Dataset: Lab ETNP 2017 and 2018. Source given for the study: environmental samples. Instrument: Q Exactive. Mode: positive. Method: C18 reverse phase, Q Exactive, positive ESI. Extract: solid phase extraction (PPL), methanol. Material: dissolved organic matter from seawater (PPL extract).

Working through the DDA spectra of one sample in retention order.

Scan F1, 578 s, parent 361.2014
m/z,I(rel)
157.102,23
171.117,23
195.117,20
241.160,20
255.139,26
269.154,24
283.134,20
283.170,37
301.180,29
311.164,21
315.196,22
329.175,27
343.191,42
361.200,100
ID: Ion formula C21H29O5+; adduct and structure open.
Fragment ions: 157.102: C12H13+; 171.117: C13H15+ (C8H14O5 lost); 195.117: C15H15+ (C6H14O5 lost); 255.139: C17H19O2+ (C4H10O3 lost); 269.154: C18H21O2+ (C3H8O3 lost); 283.134: C18H19O3+ (C3H10O2 lost); 283.170: C19H23O2+ (C2H6O3 lost); 301.180: C19H25O3+ (C2H4O2 lost); 311.164: C20H23O3+ (CH6O2 lost); 315.196: C20H27O3+ (CH2O2 lost); 329.175: C20H25O4+ (CH4O lost); 343.191: C21H27O4+ (H2O lost); 361.200: precursor

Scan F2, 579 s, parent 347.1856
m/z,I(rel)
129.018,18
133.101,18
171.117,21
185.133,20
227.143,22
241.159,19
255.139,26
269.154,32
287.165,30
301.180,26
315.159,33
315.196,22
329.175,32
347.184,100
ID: Ion formula C20H27O5+; adduct and structure open.
Fragment ions: 129.018: C5H5O4+; 133.101: C10H13+; 171.117: C13H15+ (C7H12O5 lost); 185.133: C14H17+ (C6H10O5 lost); 227.143: C16H19O+ (C4H8O4 lost); 241.159: C17H21O+ (C3H6O4 lost); 255.139: C17H19O2+ (C3H8O3 lost); 269.154: C18H21O2+ (C2H6O3 lost); 287.165: C18H23O3+ (C2H4O2 lost); 301.180: C19H25O3+ (CH2O2 lost); 315.159: C19H23O4+ (CH4O lost); 329.175: C20H25O4+ (H2O lost); 347.184: precursor

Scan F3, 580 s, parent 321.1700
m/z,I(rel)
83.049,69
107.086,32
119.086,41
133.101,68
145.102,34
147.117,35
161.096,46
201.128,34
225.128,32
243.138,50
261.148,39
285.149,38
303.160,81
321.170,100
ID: Likely formula C18H24O5 ([M+H]+, ion C18H25O5+).
Fragment ions: 83.049: C5H7O+; 107.086: C8H11+; 119.086: C9H11+; 133.101: C10H13+ (C8H12O5 lost); 145.102: C11H13+ (C7H12O5 lost); 147.117: C11H15+ (C7H10O5 lost); 161.096: C11H13O+ (C7H12O4 lost); 201.128: C14H17O+ (C4H8O4 lost); 225.128: C16H17O+ (C2H8O4 lost); 243.138: C16H19O2+ (C2H6O3 lost); 261.148: C16H21O3+ (C2H4O2 lost); 285.149: C18H21O3+ (2 H2O lost); 303.160: C18H23O4+ (H2O lost); 321.170: precursor

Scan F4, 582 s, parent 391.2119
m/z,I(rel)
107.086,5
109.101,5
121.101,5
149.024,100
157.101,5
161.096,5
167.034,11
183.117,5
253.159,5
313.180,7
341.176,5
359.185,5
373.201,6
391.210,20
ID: Ion formula C22H31O6+; adduct and structure open.
Fragment ions: 107.086: C8H11+; 109.101: C8H13+; 121.101: C9H13+; 149.024: C8H5O3+; 157.101: C12H13+; 161.096: C11H13O+; 167.034: C8H7O4+; 183.117: C14H15+; 253.159: C18H21O+ (C4H10O5 lost); 313.180: C20H25O3+ (C2H6O3 lost); 341.176: C21H25O4+ (CH6O2 lost); 359.185: C21H27O5+ (CH4O lost); 373.201: C22H29O5+ (H2O lost); 391.210: precursor

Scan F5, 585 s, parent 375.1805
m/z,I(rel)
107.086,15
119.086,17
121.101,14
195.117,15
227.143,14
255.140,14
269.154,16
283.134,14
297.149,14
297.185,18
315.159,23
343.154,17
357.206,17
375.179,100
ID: Ion formula C21H27O6+; adduct and structure open.
Fragment ions: 107.086: C8H11+; 119.086: C9H11+; 121.101: C9H13+; 195.117: C15H15+ (C6H12O6 lost); 227.143: C16H19O+ (C5H8O5 lost); 269.154: C18H21O2+ (C3H6O4 lost); 283.134: C18H19O3+ (C3H8O3 lost); 297.149: C19H21O3+ (C2H6O3 lost); 297.185: C20H25O2+ (CH2O4 lost); 315.159: C19H23O4+ (C2H4O2 lost); 343.154: C20H23O5+ (CH4O lost); 375.179: precursor
Candidates, with the chance of each: C=C1CC23CC1(O)CCC2C12C=CC(OC)C(C)(C(=O)O1)C2C3C(=O)OC as [M+H]+ (8%); C=C1CC23CC1(O)CCC2C1=CC(O)C(O)C(C)(C(=O)OC)C1C3C(=O)OC as [M+H-H2O]+ (5%); not listed (87%)

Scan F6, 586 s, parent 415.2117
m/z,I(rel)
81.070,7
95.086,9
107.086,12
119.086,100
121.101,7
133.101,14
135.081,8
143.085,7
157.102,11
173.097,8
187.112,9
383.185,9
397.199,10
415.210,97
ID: Ion formula C24H31O6+; adduct and structure open.
Fragment ions: 81.070: C6H9+; 95.086: C7H11+; 107.086: C8H11+; 119.086: C9H11+; 121.101: C9H13+; 133.101: C10H13+; 135.081: C9H11O+; 143.085: C11H11+; 157.102: C12H13+; 173.097: C12H13O+; 187.112: C13H15O+; 383.185: C23H27O5+ (CH4O lost); 415.210: precursor

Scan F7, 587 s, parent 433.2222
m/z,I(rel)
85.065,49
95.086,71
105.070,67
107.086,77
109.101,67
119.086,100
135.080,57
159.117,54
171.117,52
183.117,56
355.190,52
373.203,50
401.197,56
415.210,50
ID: Unknown.

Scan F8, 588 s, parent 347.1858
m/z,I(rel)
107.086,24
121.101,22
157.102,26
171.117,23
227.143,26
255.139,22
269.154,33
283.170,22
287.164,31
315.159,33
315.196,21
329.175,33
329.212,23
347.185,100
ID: Ion formula C20H27O5+; adduct and structure open.
Fragment ions: 107.086: C8H11+; 121.101: C9H13+; 157.102: C12H13+ (C8H14O5 lost); 171.117: C13H15+ (C7H12O5 lost); 227.143: C16H19O+ (C4H8O4 lost); 255.139: C17H19O2+ (C3H8O3 lost); 269.154: C18H21O2+ (C2H6O3 lost); 283.170: C19H23O2+ (CH2O2 + H2O lost); 287.164: C18H23O3+ (C2H4O2 lost); 315.159: C19H23O4+ (CH4O lost); 329.175: C20H25O4+ (H2O lost); 347.185: precursor

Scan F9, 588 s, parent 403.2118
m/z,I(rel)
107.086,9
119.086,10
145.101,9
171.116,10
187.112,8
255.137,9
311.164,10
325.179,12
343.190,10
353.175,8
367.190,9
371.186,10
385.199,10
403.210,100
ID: Ion formula C23H31O6+; adduct and structure open.
Fragment ions: 107.086: C8H11+; 119.086: C9H11+; 145.101: C11H13+; 171.116: C13H15+; 187.112: C13H15O+; 255.137: C17H19O2+ (C6H12O4 lost); 311.164: C20H23O3+ (C3H8O3 lost); 325.179: C21H25O3+ (C2H6O3 lost); 343.190: C21H27O4+ (C2H4O2 lost); 353.175: C22H25O4+ (CH6O2 lost); 367.190: C23H27O4+ (2 H2O lost); 371.186: C22H27O5+ (CH4O lost); 403.210: precursor

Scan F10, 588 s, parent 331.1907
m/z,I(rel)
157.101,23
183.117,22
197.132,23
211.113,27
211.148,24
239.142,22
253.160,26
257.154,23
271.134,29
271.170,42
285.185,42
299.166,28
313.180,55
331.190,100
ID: Ion formula C20H27O4+; adduct and structure open.
Fragment ions: 157.101: C12H13+ (C8H14O4 lost); 183.117: C14H15+ (C6H12O4 lost); 197.132: C15H17+ (C5H10O4 lost); 211.113: C15H15O+ (C5H12O3 lost); 211.148: C16H19+ (C4H8O4 lost); 253.160: C18H21O+ (C2H6O3 lost); 257.154: C17H21O2+ (C3H6O2 lost); 271.134: C17H19O3+ (C3H8O lost); 271.170: C18H23O2+ (C2H4O2 lost); 285.185: C19H25O2+ (CH2O2 lost); 299.166: C19H23O3+ (CH4O lost); 313.180: C20H25O3+ (H2O lost); 331.190: precursor

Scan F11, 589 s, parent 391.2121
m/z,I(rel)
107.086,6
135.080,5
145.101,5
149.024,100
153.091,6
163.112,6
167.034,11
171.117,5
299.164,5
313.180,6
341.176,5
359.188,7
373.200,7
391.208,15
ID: Ion formula C22H31O6+; adduct and structure open.
Fragment ions: 107.086: C8H11+; 135.080: C9H11O+; 145.101: C11H13+; 149.024: C8H5O3+; 153.091: C9H13O2+; 163.112: C11H15O+; 167.034: C8H7O4+; 171.117: C13H15+; 299.164: C19H23O3+ (C3H8O3 lost); 313.180: C20H25O3+ (C2H6O3 lost); 341.176: C21H25O4+ (CH6O2 lost); 391.208: precursor

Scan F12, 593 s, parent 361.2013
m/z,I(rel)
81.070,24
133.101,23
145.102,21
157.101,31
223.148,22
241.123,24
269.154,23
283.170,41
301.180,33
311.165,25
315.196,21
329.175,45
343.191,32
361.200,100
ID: Ion formula C21H29O5+; adduct and structure open.
Fragment ions: 81.070: C6H9+; 133.101: C10H13+; 145.102: C11H13+; 157.101: C12H13+; 223.148: C17H19+ (C4H10O5 lost); 241.123: C16H17O2+ (C5H12O3 lost); 269.154: C18H21O2+ (C3H8O3 lost); 283.170: C19H23O2+ (C2H6O3 lost); 301.180: C19H25O3+ (C2H4O2 lost); 311.165: C20H23O3+ (CH6O2 lost); 315.196: C20H27O3+ (CH2O2 lost); 329.175: C20H25O4+ (CH4O lost); 343.191: C21H27O4+ (H2O lost); 361.200: precursor
